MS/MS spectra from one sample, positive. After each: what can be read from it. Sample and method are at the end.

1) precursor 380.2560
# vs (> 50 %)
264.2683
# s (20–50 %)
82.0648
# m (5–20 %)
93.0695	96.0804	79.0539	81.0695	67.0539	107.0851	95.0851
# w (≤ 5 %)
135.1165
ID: SPBP 18:1;O2, C18H38NO5P, [M+H]+ (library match). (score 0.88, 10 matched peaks). Observed at 6.3 min. CE 35.
Peak assignments: 67.0539: C5H7+; 79.0539: C6H7+; 81.0695: C6H9+; 82.0648: C5H8N+; 93.0695: C7H9+; 95.0851: C7H11+; 96.0804: C6H10N+; 107.0851: C8H11+

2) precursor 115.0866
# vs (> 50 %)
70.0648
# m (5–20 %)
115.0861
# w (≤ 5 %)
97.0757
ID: Composition C5H11N2O+; not identified further. Confidence 1.00. Observed at 6.3 min. CE 35.
Peak assignments: 70.0648: C4H8N+ (CH3NO lost); 97.0757: C5H9N2+ (H2O lost); 115.0861: C5H11N2O+ precursor
Ranked candidates: 3-aminopiperidin-2-one, NC1CCCNC1=O as [M+H]+ (0.15); Ornithine, NCCCC(N)C(=O)O as [M+H-H2O]+ (0.15); prolinamide, NC(=O)C1CCCN1 as [M+H]+ (0.04); other (0.66)

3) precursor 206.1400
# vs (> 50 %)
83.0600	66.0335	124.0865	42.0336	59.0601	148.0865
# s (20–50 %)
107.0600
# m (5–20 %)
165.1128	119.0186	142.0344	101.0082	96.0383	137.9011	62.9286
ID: Composition C10H16N5+; not identified further. Confidence 0.94. Observed at 6.4 min. CE 35.
Peak assignments: 42.0336: C2H4N+; 59.0601: C2H7N2+; 66.0335: C4H4N+; 83.0600: C4H7N2+; 107.0600: C6H7N2+ (C4H9N3 lost); 124.0865: C6H10N3+ (C4H6N2 lost); 148.0865: C8H10N3+ (C2H6N2 lost); 165.1128: C8H13N4+ (C2H3N lost)

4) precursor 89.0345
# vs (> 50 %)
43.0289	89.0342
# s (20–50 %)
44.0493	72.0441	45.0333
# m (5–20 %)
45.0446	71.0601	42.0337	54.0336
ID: Ion C2H5N2O2+, likely [M+H]+ of C2H4N2O2; structure open. Confidence 0.97. Observed at 6.4 min. CE 35.

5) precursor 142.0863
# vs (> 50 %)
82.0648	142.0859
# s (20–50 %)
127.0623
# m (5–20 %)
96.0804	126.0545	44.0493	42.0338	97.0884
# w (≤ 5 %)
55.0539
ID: Composition C7H12NO2+; not identified further. Confidence 0.99. Observed at 6.4 min. CE 35.
Peak assignments: 42.0338: C2H4N+; 44.0493: C2H6N+ (C5H6O2 lost); 55.0539: C4H7+ (C3H5NO2 lost); 82.0648: C5H8N+ (C2H4O2 lost); 96.0804: C6H10N+ (CH2O2 lost); 126.0545: C6H8NO2+ (CH4 lost); 142.0859: C7H12NO2+ precursor

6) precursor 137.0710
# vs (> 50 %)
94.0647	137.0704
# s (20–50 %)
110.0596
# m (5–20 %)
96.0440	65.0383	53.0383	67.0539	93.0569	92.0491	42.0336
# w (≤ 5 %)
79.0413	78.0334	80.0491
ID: [M]+ of 1-Methylnicotinamide (C7H9N2O); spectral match. [n+]1(C)cccc(C(N)=O)c1. Observed at 6.4 min. CE 35.
Peak assignments: 53.0383: C4H5+ (C3H4N2O lost); 65.0383: C5H5+ (C2H4N2O lost); 67.0539: C5H7+ (C2H2N2O lost); 78.0334: C5H4N+ (C2H5NO lost); 80.0491: C5H6N+ (C2H3NO lost); 92.0491: C6H6N+ (CH3NO lost); 94.0647: C6H8N+ (HNCO lost); 96.0440: C5H6NO+ (C2H3N lost); 110.0596: C6H8NO+ (HCN lost); 137.0704: C7H9N2O+ precursor

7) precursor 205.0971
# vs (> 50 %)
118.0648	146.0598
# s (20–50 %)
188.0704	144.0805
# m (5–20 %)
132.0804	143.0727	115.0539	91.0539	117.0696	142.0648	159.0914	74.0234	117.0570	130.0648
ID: [M+H]+ of Tryptophan (C11H12N2O2); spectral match. NC(Cc1c[nH]c2ccccc12)C(=O)O A positional isomer or stereoisomer could give the same spectrum. Observed at 6.5 min. CE 35.
Peak assignments: 74.0234: C2H4NO2+; 91.0539: C7H7+; 115.0539: C9H7+ (C2H6N2O2 lost); 117.0696: C9H9+ (C2H4N2O2 lost); 118.0648: C8H8N+ (piece *c1c[nH]c2ccccc12); 130.0648: C9H8N+ indolylmethyl (quinolinium); 132.0804: C9H10N+ (piece *Cc1c[nH]c2ccccc12); 142.0648: C10H8N+ (CH5NO2 lost); 143.0727: C10H9N+•; 144.0805: C10H10N+ (CH3NO2 lost); 146.0598: C9H8NO+ (C2H5NO lost); 159.0914: C10H11N2+ tryptophan immonium; 188.0704: C11H10NO2+ (NH3 lost)

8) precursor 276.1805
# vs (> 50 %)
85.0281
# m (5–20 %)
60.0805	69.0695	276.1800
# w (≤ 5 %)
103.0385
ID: acylcarnitine; CAR 6:0;O; C13H25NO5; [M+H]+. Observed at 6.5 min. CE 35.
Peak assignments: 60.0805: C3H10N+; 69.0695: C5H9+; 85.0281: C4H5O2+; 103.0385: C4H7O3+; 276.1800: C13H26NO5+ precursor

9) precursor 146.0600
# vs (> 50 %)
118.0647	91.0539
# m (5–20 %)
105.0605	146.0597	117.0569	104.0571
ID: Composition C9H8NO+; not identified further. Possibly formed in the source. Confidence 1.00. Possibly an in-source product of scan 7. Observed at 6.5 min. CE 35.
Peak assignments: 91.0539: C7H7+ (C2HNO lost); 117.0569: C8H7N+•; 118.0647: C8H8N+ (CO lost); 146.0597: C9H8NO+ precursor

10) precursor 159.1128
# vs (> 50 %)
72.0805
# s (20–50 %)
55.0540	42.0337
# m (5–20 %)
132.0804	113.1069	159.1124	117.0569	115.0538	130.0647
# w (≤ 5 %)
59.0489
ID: Ion C7H15N2O2+, likely [M+H]+ of C7H14N2O2; structure open. Confidence 1.00. Observed at 6.6 min. CE 35.
Peak assignments: 42.0337: C2H4N+; 55.0540: C4H7+; 59.0489: C3H7O+; 72.0805: C4H10N+ (C3H5NO2 lost); 113.1069: C6H13N2+ (CH2O2 lost); 159.1124: C7H15N2O2+ precursor
Ranked candidates for C7H14N2O2 [M+H]+: CC(N)=NC(C(=O)O)C(C)C (in silico) (0.20); other (0.80)

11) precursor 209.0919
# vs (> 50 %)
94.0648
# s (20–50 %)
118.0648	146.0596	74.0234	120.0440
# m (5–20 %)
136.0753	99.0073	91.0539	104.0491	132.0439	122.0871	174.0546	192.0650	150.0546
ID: Putatively Kynurenine (C10H12N2O3, [M+H]+): c1ccc(N)c(C(=O)CC(N)C(=O)O)c1. Observed at 6.6 min. CE 35.
Peak assignments: 74.0234: C2H4NO2+; 91.0539: C7H7+; 94.0648: C6H8N+ (piece *c1ccccc1N); 99.0073: C4H3O3+; 104.0491: C7H6N+; 118.0648: C8H8N+ (C2H5NO3 lost); 120.0440: C7H6NO+ (piece *C(=O)c1ccccc1N); 132.0439: C8H6NO+ (C2H7NO2 lost); 136.0753: C8H10NO+ (piece *CC(=O)c1ccccc1N); 146.0596: C9H8NO+ (CH5NO2 lost); 150.0546: C8H8NO2+ (C2H5NO lost); 174.0546: C10H8NO2+ (H2O + NH3 lost); 192.0650: C10H10NO3+ (NH3 lost)

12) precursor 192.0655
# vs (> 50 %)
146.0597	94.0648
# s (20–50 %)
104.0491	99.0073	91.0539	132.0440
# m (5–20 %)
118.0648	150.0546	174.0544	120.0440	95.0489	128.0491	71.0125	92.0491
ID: Ion C10H10NO3+, likely [M+H]+ of C10H9NO3; structure open. Confidence 0.70. Observed at 6.6 min. CE 35.
Peak assignments: 71.0125: C3H3O2+; 91.0539: C7H7+; 92.0491: C6H6N+; 94.0648: C6H8N+ (C4H2O3 lost); 95.0489: C6H7O+ (C4H3NO2 lost); 99.0073: C4H3O3+ (C6H7N lost); 104.0491: C7H6N+ (C3H4O3 lost); 118.0648: C8H8N+ (C2H2O3 lost); 120.0440: C7H6NO+ (C3H4O2 lost); 128.0491: C9H6N+ (CH2O2 + H2O lost); 132.0440: C8H6NO+ (C2H4O2 lost); 146.0597: C9H8NO+ (CH2O2 lost); 150.0546: C8H8NO2+ (C2H2O lost); 174.0544: C10H8NO2+ (H2O lost)

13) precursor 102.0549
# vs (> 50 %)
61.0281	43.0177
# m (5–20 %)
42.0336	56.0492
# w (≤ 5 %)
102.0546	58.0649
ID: Composition C4H8NO2+; not identified further. Confidence 1.00. Observed at 6.6 min. CE 35.
Peak assignments: 42.0336: C2H4N+ (C2H4O2 lost); 43.0177: C2H3O+ (C2H5NO lost); 56.0492: C3H6N+ (CH2O2 lost); 58.0649: C3H8N+ (CO2 lost); 61.0281: C2H5O2+ (C2H3N lost); 102.0546: C4H8NO2+ precursor

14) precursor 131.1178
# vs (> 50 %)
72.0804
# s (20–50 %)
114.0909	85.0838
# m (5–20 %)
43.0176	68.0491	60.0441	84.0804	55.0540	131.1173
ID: [M+H]+ of C6H14N2O. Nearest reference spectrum N-acetylputrescine, CC(O)=NCCCCN; the fit is partial, so an isomer is as likely. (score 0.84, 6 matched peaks). Observed at 6.7 min. CE 35.
Peak assignments: 43.0176: C2H3O+ (C4H12N2 lost); 55.0540: C4H7+ (C2H8N2O lost); 60.0441: C2H6NO+ (C4H9N lost); 72.0804: C4H10N+ (C2H5NO lost); 114.0909: C6H12NO+ (NH3 lost); 131.1173: C6H15N2O+ precursor

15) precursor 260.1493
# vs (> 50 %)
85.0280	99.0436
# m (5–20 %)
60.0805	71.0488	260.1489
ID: acylcarnitine; CAR 5:1;O; C12H21NO5; [M+H]+. Observed at 6.7 min. CE 35.
Peak assignments: 60.0805: C3H10N+; 71.0488: C4H7O+; 85.0280: C4H5O2+; 99.0436: C5H7O2+; 260.1489: C12H22NO5+ precursor

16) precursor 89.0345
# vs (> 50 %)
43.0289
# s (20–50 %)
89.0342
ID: Ion C2H5N2O2+, likely [M+H]+ of C2H4N2O2; structure open. Confidence 0.99. Observed at 6.8 min. CE 35.

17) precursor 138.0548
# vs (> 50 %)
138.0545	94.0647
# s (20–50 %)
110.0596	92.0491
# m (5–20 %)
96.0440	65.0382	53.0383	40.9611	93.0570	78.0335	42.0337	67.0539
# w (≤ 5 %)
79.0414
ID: Composition C7H8NO2+; not identified further. Confidence 1.00. Observed at 6.9 min. CE 35.
Peak assignments: 42.0337: C2H4N+ (C5H4O2 lost); 53.0383: C4H5+ (C3H3NO2 lost); 65.0382: C5H5+ (C2H3NO2 lost); 67.0539: C5H7+ (C2HNO2 lost); 78.0335: C5H4N+ (C2H4O2 lost); 92.0491: C6H6N+ (CH2O2 lost); 94.0647: C6H8N+ (CO2 lost); 96.0440: C5H6NO+ (C2H2O lost); 110.0596: C6H8NO+ (CO lost); 138.0545: C7H8NO2+ precursor

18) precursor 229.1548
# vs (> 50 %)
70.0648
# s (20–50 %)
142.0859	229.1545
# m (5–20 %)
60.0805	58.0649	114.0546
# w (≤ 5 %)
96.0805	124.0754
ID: Composition C11H21N2O3+; not identified further. Class: Carboxylic acids and derivatives. Confidence 0.99. Observed at 6.9 min. CE 35.
Peak assignments: 58.0649: C3H8N+; 60.0805: C3H10N+; 70.0648: C4H8N+; 96.0805: C6H10N+; 114.0546: C5H8NO2+; 124.0754: C7H10NO+; 142.0859: C7H12NO2+ (C4H9NO lost); 229.1545: C11H21N2O3+ precursor
Ranked candidates for C11H20N2O3 [M]+: Tmap, CC(C(=O)N1CCCC1C(=O)[O-])[N+](C)(C)C (0.30); other (0.70)

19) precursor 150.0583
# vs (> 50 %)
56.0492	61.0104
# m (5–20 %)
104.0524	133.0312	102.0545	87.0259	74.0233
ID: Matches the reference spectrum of Methionine. Formula C5H11NO2S, ion [M+H]+, structure CSCCC(N)C(=O)O. Isomers are not excluded. Observed at 7.0 min. CE 35.
Peak assignments: 56.0492: C3H6N+ (C2H6O2S lost); 61.0104: C2H5S+ (C3H7NO2 lost); 74.0233: C2H4NO2+ (C3H8S lost); 87.0259: C4H7S+ (CH5NO2 lost); 102.0545: C4H8NO2+ (CH4S lost); 104.0524: C4H10NS+ (CH2O2 lost); 133.0312: C5H9O2S+ (NH3 lost)

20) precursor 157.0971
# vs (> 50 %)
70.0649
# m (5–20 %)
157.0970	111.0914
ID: Ion C7H13N2O2+, likely [M+H]+ of C7H12N2O2; structure open. Confidence 0.90. Observed at 7.0 min. CE 35.
Peak assignments: 70.0649: C4H8N+ (C3H5NO2 lost); 111.0914: C6H11N2+ (CH2O2 lost); 157.0970: C7H13N2O2+ precursor
Ranked candidates for C7H12N2O2 [M+H]+: 4-Homoectoine, CC1=NCCCC(C(=O)O)N1 (0.16); other (0.84)

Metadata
Source: Homo sapiens
Mass spectrometer: Thermo Orbitrap Fusion Lumos Tribrid
Study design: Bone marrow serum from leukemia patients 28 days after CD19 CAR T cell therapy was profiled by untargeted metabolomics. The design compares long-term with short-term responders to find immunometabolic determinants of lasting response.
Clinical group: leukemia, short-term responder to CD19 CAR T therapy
Method: HILIC positive
Treatment: CD19 CAR T cell therapy
Time: day 28 after CAR T infusion
Material: bone marrow serum
Study: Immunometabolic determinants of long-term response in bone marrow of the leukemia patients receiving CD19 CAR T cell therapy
